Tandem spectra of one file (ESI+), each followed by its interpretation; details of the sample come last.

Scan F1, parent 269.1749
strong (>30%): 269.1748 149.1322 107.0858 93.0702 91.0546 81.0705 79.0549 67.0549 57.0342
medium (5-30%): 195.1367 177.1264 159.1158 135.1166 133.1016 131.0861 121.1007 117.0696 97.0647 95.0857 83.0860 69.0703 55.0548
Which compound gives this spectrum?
Ion formula C15H25O4+; adduct and structure open. Confidence 1.00.
Peak assignments: 55.0548 C4H7+; 57.0342 C3H5O+; 67.0549 C5H7+; 69.0703 C5H9+; 79.0549 C6H7+; 81.0705 C6H9+; 83.0860 C6H11+; 91.0546 C7H7+; 93.0702 C7H9+; 95.0857 C7H11+; 97.0647 C6H9O+; 107.0858 C8H11+; 117.0696 C9H9+; 121.1007 C9H13+; 131.0861 C10H11+; 133.1016 C10H13+; 135.1166 C10H15+; 149.1322 C11H17+; 269.1748 C15H25O4+ precursor

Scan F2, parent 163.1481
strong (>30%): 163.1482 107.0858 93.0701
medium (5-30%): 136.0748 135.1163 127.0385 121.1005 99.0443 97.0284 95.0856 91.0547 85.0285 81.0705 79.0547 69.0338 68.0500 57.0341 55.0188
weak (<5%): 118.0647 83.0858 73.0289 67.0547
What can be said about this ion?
Ion formula C12H19+; adduct and structure open. Confidence 1.00.
Peak assignments: 67.0547 C5H7+ (C7H12 lost); 79.0547 C6H7+ (C6H12 lost); 81.0705 C6H9+ (C6H10 lost); 83.0858 C6H11+ (C6H8 lost); 91.0547 C7H7+ (C5H12 lost); 93.0701 C7H9+ (C5H10 lost); 95.0856 C7H11+ (C5H8 lost); 107.0858 C8H11+ (C4H8 lost); 121.1005 C9H13+ (C3H6 lost); 135.1163 C10H15+ (C2H4 lost); 163.1482 C12H19+ precursor

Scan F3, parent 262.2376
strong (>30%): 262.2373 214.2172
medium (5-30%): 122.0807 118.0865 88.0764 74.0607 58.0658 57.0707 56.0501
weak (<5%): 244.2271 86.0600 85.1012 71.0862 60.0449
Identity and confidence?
Ion formula C14H32NO3+; adduct and structure open. Confidence 0.98.
Peak assignments: 56.0501 C3H6N+; 57.0707 C4H9+; 58.0658 C3H8N+; 60.0449 C2H6NO+; 71.0862 C5H11+; 74.0607 C3H8NO+; 88.0764 C4H10NO+; 118.0865 C5H12NO2+; 122.0807 C4H12NO3+; 214.2172 C13H28NO+ (CH4O2 lost); 244.2271 C14H30NO2+ (H2O lost); 262.2373 C14H32NO3+ precursor

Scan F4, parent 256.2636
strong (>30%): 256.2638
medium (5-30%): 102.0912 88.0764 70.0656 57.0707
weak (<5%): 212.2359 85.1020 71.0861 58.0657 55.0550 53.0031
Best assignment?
Level 3: C16H33NO | [M+H]+ | 4-Dodecylmorpholine or isomer | CCCCCCCCCCCCN1CCOCC1 Branching and double-bond position are not determined by this spectrum. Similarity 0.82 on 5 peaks.
Peak assignments: 57.0707 C4H9+; 70.0656 C4H8N+; 71.0861 C5H11+; 88.0764 C4H10NO+; 102.0912 C5H12NO+; 256.2638 C16H34NO+ precursor

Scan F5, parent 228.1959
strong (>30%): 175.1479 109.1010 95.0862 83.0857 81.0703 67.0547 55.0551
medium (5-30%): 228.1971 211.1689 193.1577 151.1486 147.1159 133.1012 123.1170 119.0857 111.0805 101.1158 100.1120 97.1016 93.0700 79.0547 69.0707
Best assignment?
Ion formula C13H26NO2+; adduct and structure open. Confidence 1.00.
Peak assignments: 55.0551 C4H7+; 67.0547 C5H7+; 69.0707 C5H9+; 79.0547 C6H7+; 81.0703 C6H9+; 83.0857 C6H11+; 93.0700 C7H9+; 95.0862 C7H11+; 97.1016 C7H13+; 100.1120 C6H14N+; 109.1010 C8H13+; 111.0805 C7H11O+; 119.0857 C9H11+; 123.1170 C9H15+; 133.1012 C10H13+ (C3H13NO2 lost); 151.1486 C11H19+ (C2H7NO2 lost); 175.1479 C13H19+ (2 H2O + NH3 lost); 211.1689 C13H23O2+ (NH3 lost); 228.1971 C13H26NO2+ precursor

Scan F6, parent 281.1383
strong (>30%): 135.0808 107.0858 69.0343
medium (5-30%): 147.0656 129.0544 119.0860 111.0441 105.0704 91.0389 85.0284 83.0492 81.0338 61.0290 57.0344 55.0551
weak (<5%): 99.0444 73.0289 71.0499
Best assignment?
Ion formula C15H21O5+; adduct and structure open. Confidence 1.00.
Candidates for C15H22O6 [M+H-H2O]+, with the chance of each: Cc1ccc(C2OC(CO)C(O)C(C(O)CO)O2)cc1C: 0.27; Cc1ccc(C2OCC(O)C(C(O)C(O)CO)O2)cc1C: 0.09; Cc1ccc(C2OCC(O)C(C(O)C(O)CO)O2)c(C)c1: 0.07; none of these: 0.57
Peak assignments: 55.0551 C4H7+; 57.0344 C3H5O+; 61.0290 C2H5O2+; 69.0343 C4H5O+; 73.0289 C3H5O2+; 81.0338 C5H5O+; 83.0492 C5H7O+; 85.0284 C4H5O2+; 91.0389 C3H7O3+; 105.0704 C8H9+; 107.0858 C8H11+; 111.0441 C6H7O2+; 119.0860 C9H11+; 129.0544 C6H9O3+; 135.0808 C9H11O+; 147.0656 C6H11O4+

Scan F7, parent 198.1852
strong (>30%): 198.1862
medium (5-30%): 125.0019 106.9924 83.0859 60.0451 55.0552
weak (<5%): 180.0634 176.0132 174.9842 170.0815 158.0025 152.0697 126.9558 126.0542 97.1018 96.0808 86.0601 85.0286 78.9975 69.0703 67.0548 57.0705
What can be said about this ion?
Ion formula C12H24NO+; adduct and structure open. Confidence 0.99.
Candidates for C12H23NO [M+H]+, with the chance of each: Azacyclotridecan-2-one, O=C1CCCCCCCCCCCN1: 0.11; none of these: 0.89
Peak assignments: 55.0552 C4H7+; 57.0705 C4H9+; 60.0451 C2H6NO+; 67.0548 C5H7+; 69.0703 C5H9+; 83.0859 C6H11+; 86.0601 C4H8NO+; 96.0808 C6H10N+; 97.1018 C7H13+; 198.1862 C12H24NO+ precursor

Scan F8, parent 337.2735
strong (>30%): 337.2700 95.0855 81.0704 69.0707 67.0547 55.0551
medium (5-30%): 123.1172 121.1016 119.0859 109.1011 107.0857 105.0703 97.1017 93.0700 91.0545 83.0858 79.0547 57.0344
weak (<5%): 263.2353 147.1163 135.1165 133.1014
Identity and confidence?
Level 4: C21H37O3+.
Peak assignments: 55.0551 C4H7+; 57.0344 C3H5O+; 67.0547 C5H7+; 69.0707 C5H9+; 79.0547 C6H7+; 81.0704 C6H9+; 83.0858 C6H11+; 91.0545 C7H7+; 93.0700 C7H9+; 95.0855 C7H11+; 97.1017 C7H13+; 105.0703 C8H9+; 107.0857 C8H11+; 109.1011 C8H13+; 119.0859 C9H11+; 121.1016 C9H13+; 123.1172 C9H15+; 133.1014 C10H13+; 135.1165 C10H15+; 147.1163 C11H15+

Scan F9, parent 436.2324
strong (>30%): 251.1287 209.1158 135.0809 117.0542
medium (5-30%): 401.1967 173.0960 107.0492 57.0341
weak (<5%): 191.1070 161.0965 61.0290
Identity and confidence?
C23H34NO7+; most likely C23H30O7 as [M+NH4]+. No structure assigned. Class: Benzene and substituted derivatives. Confidence 0.99.
Candidates for C23H30O7 [M+NH4]+, with the chance of each: CC(=O)OCC(O)COc1ccc(C(C)(C)c2ccc(OCC(O)CO)cc2)cc1 (in silico): 0.20; CC(=O)OC(CO)COc1ccc(C(C)(C)c2ccc(OCC(O)CO)cc2)cc1 (in silico): 0.04; none of these: 0.76
Peak assignments: 57.0341 C3H5O+; 107.0492 C7H7O+; 117.0542 C5H9O3+; 135.0809 C9H11O+; 173.0960 C12H13O+; 191.1070 C12H15O2+; 251.1287 C14H19O4+; 401.1967 C23H29O6+ (H2O + NH3 lost)

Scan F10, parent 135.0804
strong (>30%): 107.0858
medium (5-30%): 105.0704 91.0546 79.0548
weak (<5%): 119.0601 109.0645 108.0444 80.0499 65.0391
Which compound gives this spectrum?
Ion formula C9H11O+; adduct and structure open. Class: Benzene and substituted derivatives. Confidence 1.00.
Peak assignments: 79.0548 C6H7+ (C3H4O lost); 91.0546 C7H7+ (C2H4O lost); 105.0704 C8H9+ (CH2O lost); 107.0858 C8H11+ (CO lost); 109.0645 C7H9O+ (C2H2 lost)

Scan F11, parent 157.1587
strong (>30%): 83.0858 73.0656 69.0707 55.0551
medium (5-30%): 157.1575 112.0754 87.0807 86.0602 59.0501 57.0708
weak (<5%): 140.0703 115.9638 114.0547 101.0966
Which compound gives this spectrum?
Ion formula C10H21O+; adduct and structure open. Another ion of the same compound would help confirm this. Confidence 0.98.
Peak assignments: 55.0551 C4H7+; 57.0708 C4H9+; 59.0501 C3H7O+ (C7H14 lost); 69.0707 C5H9+ (C5H12O lost); 73.0656 C4H9O+ (C6H12 lost); 83.0858 C6H11+ (C4H10O lost); 87.0807 C5H11O+ (C5H10 lost); 157.1575 C10H21O+ precursor

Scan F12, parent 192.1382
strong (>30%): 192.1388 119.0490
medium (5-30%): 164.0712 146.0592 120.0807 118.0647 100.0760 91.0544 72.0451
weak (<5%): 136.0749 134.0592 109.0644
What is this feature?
Ion formula C12H18NO+; adduct and structure open. Class: Benzene and substituted derivatives. Confidence 1.00.
Peak assignments: 72.0451 C3H6NO+; 91.0544 C7H7+; 100.0760 C5H10NO+ (C7H8 lost); 118.0647 C8H8N+ (C4H10O lost); 119.0490 C8H7O+ (C4H11N lost); 120.0807 C8H10N+ (C4H8O lost); 192.1388 C12H18NO+ precursor

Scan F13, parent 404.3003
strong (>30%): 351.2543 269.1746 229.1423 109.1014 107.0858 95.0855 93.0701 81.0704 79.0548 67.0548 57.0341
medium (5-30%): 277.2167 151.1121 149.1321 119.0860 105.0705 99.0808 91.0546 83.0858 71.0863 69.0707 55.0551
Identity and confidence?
C21H42NO6+; most likely C21H38O6 as [M+NH4]+. No structure assigned. Confidence 0.97.
Peak assignments: 55.0551 C4H7+; 57.0341 C3H5O+; 67.0548 C5H7+; 69.0707 C5H9+; 71.0863 C5H11+; 79.0548 C6H7+; 81.0704 C6H9+; 83.0858 C6H11+; 91.0546 C7H7+; 93.0701 C7H9+; 95.0855 C7H11+; 99.0808 C6H11O+; 105.0705 C8H9+; 107.0858 C8H11+; 109.1014 C8H13+; 119.0860 C9H11+; 149.1321 C11H17+; 151.1121 C10H15O+; 277.2167 C18H29O2+; 351.2543 C21H35O4+ (2 H2O + NH3 lost)

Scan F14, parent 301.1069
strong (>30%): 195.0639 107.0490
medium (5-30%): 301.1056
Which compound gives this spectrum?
Ion formula C17H17O5+; adduct and structure open. Confidence 1.00.
Peak assignments: 107.0490 C7H7O+; 301.1056 C17H17O5+ precursor

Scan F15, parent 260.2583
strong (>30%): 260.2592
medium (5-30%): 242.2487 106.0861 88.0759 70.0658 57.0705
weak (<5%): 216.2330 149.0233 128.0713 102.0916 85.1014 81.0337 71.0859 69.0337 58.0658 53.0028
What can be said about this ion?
Ion formula C15H34NO2+; adduct and structure open. Class: Fatty Acyls. Confidence 1.00.
Peak assignments: 57.0705 C4H9+; 71.0859 C5H11+; 85.1014 C6H13+; 216.2330 C13H30NO+ (C2H4O lost); 242.2487 C15H32NO+ (H2O lost); 260.2592 C15H34NO2+ precursor

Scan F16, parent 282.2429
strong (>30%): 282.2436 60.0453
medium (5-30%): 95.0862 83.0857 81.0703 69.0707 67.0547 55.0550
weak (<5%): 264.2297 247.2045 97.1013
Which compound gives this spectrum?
Ion formula C17H32NO2+; adduct and structure open. Confidence 1.00.
Peak assignments: 55.0550 C4H7+; 60.0453 C2H6NO+; 67.0547 C5H7+; 69.0707 C5H9+; 81.0703 C6H9+; 83.0857 C6H11+; 95.0862 C7H11+; 282.2436 C17H32NO2+ precursor

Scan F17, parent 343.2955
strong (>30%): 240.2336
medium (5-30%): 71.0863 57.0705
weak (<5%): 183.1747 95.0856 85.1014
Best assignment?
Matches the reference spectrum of Lauramidopropyl betaine. Formula C19H38N2O3, ion [M+H]+, structure N(CCC[N+](C)(C)CC(=O)[O-])C(=O)CCCCCCCCCCC. Branching and double-bond position are not determined by this spectrum. (Organic acids and derivatives > Carboxylic acids and derivatives).
Peak assignments: 57.0705 C4H9+; 71.0863 C5H11+; 85.1014 C6H13+; 95.0856 C7H11+; 183.1747 C12H23O+; 240.2336 C15H30NO+

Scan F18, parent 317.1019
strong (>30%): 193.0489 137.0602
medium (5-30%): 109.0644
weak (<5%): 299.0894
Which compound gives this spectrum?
C17H17O6+; most likely C17H16O6 as [M+H]+. No structure assigned. Class: Homoisoflavonoids. Confidence 0.96.
Candidates for C17H16O6 [M+H]+, with the chance of each: COc1ccc(CC2COc3cc(O)cc(O)c3C2=O)cc1O: 0.25; COc1cc(CC2COc3cc(O)cc(O)c3C2=O)ccc1O: 0.03; none of these: 0.72
Peak assignments: 109.0644 C7H9O+; 137.0602 C8H9O2+; 193.0489 C10H9O4+

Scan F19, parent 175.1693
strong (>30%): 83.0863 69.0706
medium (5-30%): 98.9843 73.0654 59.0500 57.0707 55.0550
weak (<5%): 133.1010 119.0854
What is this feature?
C10H23O2+; most likely C10H22O2 as [M+H]+. No structure assigned. Confidence 0.95.
Peak assignments: 55.0550 C4H7+; 57.0707 C4H9+; 59.0500 C3H7O+; 69.0706 C5H9+; 73.0654 C4H9O+; 83.0863 C6H11+ (C4H12O2 lost)

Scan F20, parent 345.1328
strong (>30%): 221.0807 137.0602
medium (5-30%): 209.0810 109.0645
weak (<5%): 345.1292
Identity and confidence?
C19H21O6+; most likely C19H20O6 as [M+H]+. No structure assigned. Confidence 0.98.
Candidates for C19H20O6 [M+H]+, with the chance of each: COc1ccc(CC2COc3c(C)c(O)c(C)c(O)c3C2=O)c(O)c1: 0.15; COc1ccc(CC2COc3cc(OC)c(C)c(O)c3C2=O)c(O)c1: 0.07; none of these: 0.78
Peak assignments: 109.0645 C7H9O+; 137.0602 C8H9O2+; 209.0810 C11H13O4+; 221.0807 C12H13O4+

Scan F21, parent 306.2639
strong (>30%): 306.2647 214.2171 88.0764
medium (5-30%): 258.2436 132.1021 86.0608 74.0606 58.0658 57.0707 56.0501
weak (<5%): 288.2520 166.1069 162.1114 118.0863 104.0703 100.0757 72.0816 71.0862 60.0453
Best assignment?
Best ion formula, uncertain: C16H36NO4+. Confidence 0.89.
Peak assignments: 56.0501 C3H6N+; 57.0707 C4H9+; 58.0658 C3H8N+; 60.0453 C2H6NO+; 71.0862 C5H11+; 72.0816 C4H10N+; 74.0606 C3H8NO+; 86.0608 C4H8NO+; 88.0764 C4H10NO+; 104.0703 C4H10NO2+; 132.1021 C6H14NO2+; 166.1069 C6H16NO4+; 214.2171 C13H28NO+ (C3H8O3 lost); 258.2436 C15H32NO2+ (CH4O2 lost); 306.2647 C16H36NO4+ precursor

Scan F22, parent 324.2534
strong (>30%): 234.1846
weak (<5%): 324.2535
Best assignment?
Ion formula C19H34NO3+; adduct and structure open. Confidence 0.90.
Peak assignments: 234.1846 C15H24NO+ (C4H10O2 lost); 324.2535 C19H34NO3+ precursor

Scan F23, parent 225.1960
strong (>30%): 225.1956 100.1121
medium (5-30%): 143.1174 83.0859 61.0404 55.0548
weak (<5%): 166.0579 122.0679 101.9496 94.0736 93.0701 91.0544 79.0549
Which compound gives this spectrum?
Neutral formula C13H24N2O ([M+H]+); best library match Dicyclohexylurea, SMILES O=C(NC1CCCCC1)NC1CCCCC1. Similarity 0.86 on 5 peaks.
Peak assignments: 55.0548 C4H7+; 83.0859 C6H11+ (*C1CCCCC1); 100.1121 C6H14N+ (*NC1CCCCC1); 143.1174 C7H15N2O+ (*NC(=O)NC1CCCCC1); 225.1956 C13H25N2O+ precursor

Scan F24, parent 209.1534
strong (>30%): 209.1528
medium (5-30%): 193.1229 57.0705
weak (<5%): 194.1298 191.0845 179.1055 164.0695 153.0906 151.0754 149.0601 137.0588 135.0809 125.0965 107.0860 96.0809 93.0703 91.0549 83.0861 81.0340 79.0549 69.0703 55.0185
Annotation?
C13H21O2+; most likely C13H20O2 as [M+H]+. No structure assigned. Confidence 0.92.
Peak assignments: 55.0185 C3H3O+; 57.0705 C4H9+; 69.0703 C5H9+; 79.0549 C6H7+; 81.0340 C5H5O+; 83.0861 C6H11+; 91.0549 C7H7+; 93.0703 C7H9+; 107.0860 C8H11+; 125.0965 C8H13O+ (C5H8O lost); 135.0809 C9H11O+ (C4H10O lost); 151.0754 C9H11O2+ (C4H10 lost); 153.0906 C9H13O2+ (C4H8 lost); 193.1229 C12H17O2+ (CH4 lost); 194.1298 C12H18O2+•; 209.1528 C13H21O2+ precursor

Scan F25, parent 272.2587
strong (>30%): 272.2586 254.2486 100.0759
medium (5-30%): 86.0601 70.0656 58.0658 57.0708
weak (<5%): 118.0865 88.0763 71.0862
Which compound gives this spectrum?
Ion formula C16H34NO2+; adduct and structure open. Confidence 1.00.
Peak assignments: 57.0708 C4H9+; 58.0658 C3H8N+; 70.0656 C4H8N+; 71.0862 C5H11+; 86.0601 C4H8NO+; 100.0759 C5H10NO+; 254.2486 C16H32NO+ (H2O lost); 272.2586 C16H34NO2+ precursor
